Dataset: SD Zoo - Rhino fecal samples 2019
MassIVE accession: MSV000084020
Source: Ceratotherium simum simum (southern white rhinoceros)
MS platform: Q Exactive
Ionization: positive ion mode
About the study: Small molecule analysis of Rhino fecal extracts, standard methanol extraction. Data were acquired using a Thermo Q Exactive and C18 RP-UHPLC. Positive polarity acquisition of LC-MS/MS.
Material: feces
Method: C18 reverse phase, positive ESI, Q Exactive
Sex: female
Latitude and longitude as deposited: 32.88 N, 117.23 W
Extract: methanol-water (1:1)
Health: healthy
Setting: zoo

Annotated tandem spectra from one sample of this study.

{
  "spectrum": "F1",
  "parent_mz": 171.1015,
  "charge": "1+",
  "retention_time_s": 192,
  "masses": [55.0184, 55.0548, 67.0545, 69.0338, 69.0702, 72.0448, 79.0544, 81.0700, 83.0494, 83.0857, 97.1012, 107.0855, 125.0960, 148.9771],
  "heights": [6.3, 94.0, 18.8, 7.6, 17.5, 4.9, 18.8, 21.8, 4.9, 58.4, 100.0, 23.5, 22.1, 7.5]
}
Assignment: The ion is C9H15O3+. Likely class: Lactones. Estimated probability 1.00.
Annotated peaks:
  55.0184 C3H3O+ loss of C6H12O2
  55.0548 C4H7+ loss of C5H8O3
  67.0545 C5H7+ loss of C4H8O3
  69.0338 C4H5O+ loss of C5H10O2
  69.0702 C5H9+ loss of C4H6O3
  79.0544 C6H7+ loss of C3H8O3
  81.0700 C6H9+ loss of C3H6O3
  83.0494 C5H7O+ loss of C4H8O2
  83.0857 C6H11+ loss of C3H4O3
  97.1012 C7H13+ loss of C2H2O3
  107.0855 C8H11+ loss of CH2O2 + H2O
  125.0960 C8H13O+ loss of CH2O2

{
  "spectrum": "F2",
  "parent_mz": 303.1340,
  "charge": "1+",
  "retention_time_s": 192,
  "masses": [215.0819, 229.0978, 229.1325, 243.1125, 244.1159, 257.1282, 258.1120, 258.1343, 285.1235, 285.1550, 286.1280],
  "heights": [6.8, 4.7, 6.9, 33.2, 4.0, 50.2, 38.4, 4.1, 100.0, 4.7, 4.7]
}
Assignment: C16H19N2O4+; most likely C16H18N2O4 as [M+H]+. No structure assigned. Estimated probability 0.94.
Annotated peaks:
  215.0819 C12H11N2O2+ loss of C4H8O2
  229.0978 C13H13N2O2+ loss of C3H6O2
  243.1125 C14H15N2O2+ loss of C2H4O2
  257.1282 C15H17N2O2+ loss of CH2O2
  258.1120 C15H16NO3+ loss of CH3NO
  285.1235 C16H17N2O3+ loss of H2O
Possible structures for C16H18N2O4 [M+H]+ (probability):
  38% C=CC1=C(C)C(=CC2=C(C)C(CCC(=O)O)C(=O)N2)NC1=O
  35% C=CC1=C(C)C(=O)NC1=CC1=C(C)C(CCC(=O)O)C(=O)N1
  27% something else

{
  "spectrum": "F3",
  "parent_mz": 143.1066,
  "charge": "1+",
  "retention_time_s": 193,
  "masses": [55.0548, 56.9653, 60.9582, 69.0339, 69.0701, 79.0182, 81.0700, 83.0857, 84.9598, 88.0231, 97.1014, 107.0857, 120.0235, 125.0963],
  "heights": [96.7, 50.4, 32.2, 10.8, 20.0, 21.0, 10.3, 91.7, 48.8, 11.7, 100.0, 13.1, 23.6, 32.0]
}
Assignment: C8H15O2+; most likely C8H14O2 as [M+H]+. No structure assigned. Estimated probability 0.91.
Annotated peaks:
  55.0548 C4H7+ loss of C4H8O2
  69.0339 C4H5O+ loss of C4H10O
  69.0701 C5H9+ loss of C3H6O2
  81.0700 C6H9+ loss of C2H6O2
  83.0857 C6H11+ loss of C2H4O2
  97.1014 C7H13+ loss of CH2O2
  107.0857 C8H11+ loss of 2 H2O
  125.0963 C8H13O+ loss of H2O
Possible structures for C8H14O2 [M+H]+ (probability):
  26% CCCC1CCCC(=O)O1
  13% gamma-Octanolactone, CCCCC1CCC(=O)O1
  3% 6,6-dimethyloxepan-2-one, CC1(C)CCCC(=O)OC1
  58% something else

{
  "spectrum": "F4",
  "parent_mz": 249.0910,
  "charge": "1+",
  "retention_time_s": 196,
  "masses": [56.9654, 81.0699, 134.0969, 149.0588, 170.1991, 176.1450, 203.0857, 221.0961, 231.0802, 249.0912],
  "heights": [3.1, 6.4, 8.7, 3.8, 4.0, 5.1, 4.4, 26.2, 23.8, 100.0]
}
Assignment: The ion is C17H13O2+. Estimated probability 0.99.
Annotated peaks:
  149.0588 C9H9O2+ loss of C8H4
  203.0857 C16H11+ loss of CH2O2
  221.0961 C16H13O+ loss of CO
  231.0802 C17H11O+ loss of H2O
  249.0912 C17H13O2+ (precursor)

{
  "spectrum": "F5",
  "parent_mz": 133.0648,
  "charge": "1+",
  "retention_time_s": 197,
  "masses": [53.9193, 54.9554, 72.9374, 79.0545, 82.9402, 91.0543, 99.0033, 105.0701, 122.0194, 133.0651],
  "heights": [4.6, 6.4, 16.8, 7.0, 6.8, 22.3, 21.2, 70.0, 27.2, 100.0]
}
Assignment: The ion is C9H9O+. Estimated probability 1.00.
Annotated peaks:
  79.0545 C6H7+ loss of C3H2O
  91.0543 C7H7+ loss of C2H2O
  105.0701 C8H9+ loss of CO
  133.0651 C9H9O+ (precursor)

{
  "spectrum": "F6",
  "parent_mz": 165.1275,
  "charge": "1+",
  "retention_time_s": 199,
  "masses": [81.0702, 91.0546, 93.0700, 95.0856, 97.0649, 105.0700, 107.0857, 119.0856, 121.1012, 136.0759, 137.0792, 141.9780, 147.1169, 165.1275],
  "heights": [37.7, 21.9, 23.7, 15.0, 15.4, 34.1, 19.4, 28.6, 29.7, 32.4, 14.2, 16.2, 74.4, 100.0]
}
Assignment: The ion is C11H17O+. Likely class: Organooxygen compounds. Estimated probability 1.00.
Annotated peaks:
  81.0702 C6H9+ loss of C5H8O
  91.0546 C7H7+ loss of C4H10O
  93.0700 C7H9+ loss of C4H8O
  95.0856 C7H11+ loss of C4H6O
  97.0649 C6H9O+ loss of C5H8
  105.0700 C8H9+ loss of C3H8O
  107.0857 C8H11+ loss of C3H6O
  119.0856 C9H11+ loss of C2H6O
  121.1012 C9H13+ loss of C2H4O
  147.1169 C11H15+ loss of H2O
  165.1275 C11H17O+ (precursor)

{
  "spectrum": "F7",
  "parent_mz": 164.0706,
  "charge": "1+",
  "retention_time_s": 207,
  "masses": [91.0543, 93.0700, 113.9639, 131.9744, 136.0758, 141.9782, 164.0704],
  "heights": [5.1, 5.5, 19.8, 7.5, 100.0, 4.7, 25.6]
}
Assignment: The ion is C9H10NO2+. Estimated probability 0.98.
Annotated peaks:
  91.0543 C7H7+ loss of C2H3NO2
  93.0700 C7H9+ loss of C2HNO2
  136.0758 C8H10NO+ loss of CO
  164.0704 C9H10NO2+ (precursor)
Possible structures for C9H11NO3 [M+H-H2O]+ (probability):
  15% Tyrosine, NC(Cc1ccc(O)cc1)C(=O)O
  5% 2-(2-imino-6-oxocyclohexylidene)propanoic acid, CC(C(=O)O)=C1C(=N)CCCC1=O
  4% CC(=O)c1c(CO)cnc(C)c1O
  3% 3-Hydroxyphenylalanine, NC(Cc1cccc(O)c1)C(=O)O
  73% something else

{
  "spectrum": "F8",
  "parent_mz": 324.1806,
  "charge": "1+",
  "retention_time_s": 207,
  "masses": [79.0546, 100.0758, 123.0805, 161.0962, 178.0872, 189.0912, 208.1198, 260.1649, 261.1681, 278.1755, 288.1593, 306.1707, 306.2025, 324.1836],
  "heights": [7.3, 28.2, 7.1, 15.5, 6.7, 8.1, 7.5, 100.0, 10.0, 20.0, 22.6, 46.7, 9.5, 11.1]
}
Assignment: The ion is C17H26NO5+. Estimated probability 1.00.
Annotated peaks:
  79.0546 C6H7+
  100.0758 C5H10NO+
  123.0805 C8H11O+
  161.0962 C11H13O+ loss of C6H13NO4
  178.0872 C10H12NO2+ loss of C7H14O3
  189.0912 C12H13O2+ loss of C5H13NO3
  260.1649 C16H22NO2+ loss of CH2O2 + H2O
  278.1755 C16H24NO3+ loss of CH2O2
  288.1593 C17H22NO3+ loss of 2 H2O
  306.1707 C17H24NO4+ loss of H2O
  324.1836 C17H26NO5+ (precursor)

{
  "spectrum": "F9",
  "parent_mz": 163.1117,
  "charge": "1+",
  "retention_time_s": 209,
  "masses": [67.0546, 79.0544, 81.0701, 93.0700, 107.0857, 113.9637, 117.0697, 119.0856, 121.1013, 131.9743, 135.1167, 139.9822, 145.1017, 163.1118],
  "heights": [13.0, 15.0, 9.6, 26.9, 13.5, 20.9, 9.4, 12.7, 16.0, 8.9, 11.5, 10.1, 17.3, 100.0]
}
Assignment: The ion is C11H15O+. Estimated probability 1.00.
Annotated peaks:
  67.0546 C5H7+ loss of C6H8O
  79.0544 C6H7+ loss of C5H8O
  81.0701 C6H9+ loss of C5H6O
  93.0700 C7H9+ loss of C4H6O
  107.0857 C8H11+ loss of C3H4O
  117.0697 C9H9+ loss of C2H6O
  119.0856 C9H11+ loss of C2H4O
  121.1013 C9H13+ loss of C2H2O
  135.1167 C10H15+ loss of CO
  145.1017 C11H13+ loss of H2O
  163.1118 C11H15O+ (precursor)

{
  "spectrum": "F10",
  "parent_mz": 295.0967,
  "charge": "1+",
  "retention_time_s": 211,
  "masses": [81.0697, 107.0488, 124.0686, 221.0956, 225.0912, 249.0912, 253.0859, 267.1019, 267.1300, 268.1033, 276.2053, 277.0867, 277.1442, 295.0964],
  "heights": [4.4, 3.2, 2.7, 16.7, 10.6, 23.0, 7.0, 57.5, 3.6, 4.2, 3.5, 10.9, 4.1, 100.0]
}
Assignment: The ion is C18H15O4+. Estimated probability 1.00.
Annotated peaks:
  81.0697 C6H9+
  107.0488 C7H7O+ loss of C11H8O3
  221.0956 C16H13O+ loss of C2H2O3
  225.0912 C15H13O2+ loss of C3H2O2
  249.0912 C17H13O2+ loss of CH2O2
  253.0859 C16H13O3+ loss of C2H2O
  267.1019 C17H15O3+ loss of CO
  277.0867 C18H13O3+ loss of H2O
  295.0964 C18H15O4+ (precursor)

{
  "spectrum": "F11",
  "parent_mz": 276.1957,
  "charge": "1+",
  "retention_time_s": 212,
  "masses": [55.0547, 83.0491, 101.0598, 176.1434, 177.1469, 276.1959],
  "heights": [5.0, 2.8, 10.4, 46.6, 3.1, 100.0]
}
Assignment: The ion is C17H26NO2+. Estimated probability 0.99.
Annotated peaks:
  55.0547 C4H7+
  83.0491 C5H7O+ loss of C12H19NO
  101.0598 C5H9O2+ loss of C12H17N
  176.1434 C12H18N+ loss of C5H8O2
  276.1959 C17H26NO2+ (precursor)

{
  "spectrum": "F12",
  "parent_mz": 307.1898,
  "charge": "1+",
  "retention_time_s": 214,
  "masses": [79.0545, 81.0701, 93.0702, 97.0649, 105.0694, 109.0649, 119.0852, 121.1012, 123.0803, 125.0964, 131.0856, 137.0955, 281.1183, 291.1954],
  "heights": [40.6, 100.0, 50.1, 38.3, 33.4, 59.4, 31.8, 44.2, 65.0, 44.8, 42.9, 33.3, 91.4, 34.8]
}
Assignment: The ion is C18H27O4+. Estimated probability 1.00.
Annotated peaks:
  79.0545 C6H7+
  81.0701 C6H9+
  93.0702 C7H9+
  97.0649 C6H9O+
  105.0694 C8H9+
  109.0649 C7H9O+ loss of C11H18O3
  119.0852 C9H11+ loss of C9H16O4
  121.1012 C9H13+ loss of C9H14O4
  123.0803 C8H11O+ loss of C10H16O3
  125.0964 C8H13O+ loss of C10H14O3
  131.0856 C10H11+ loss of C8H16O4
  137.0955 C9H13O+ loss of C9H14O3
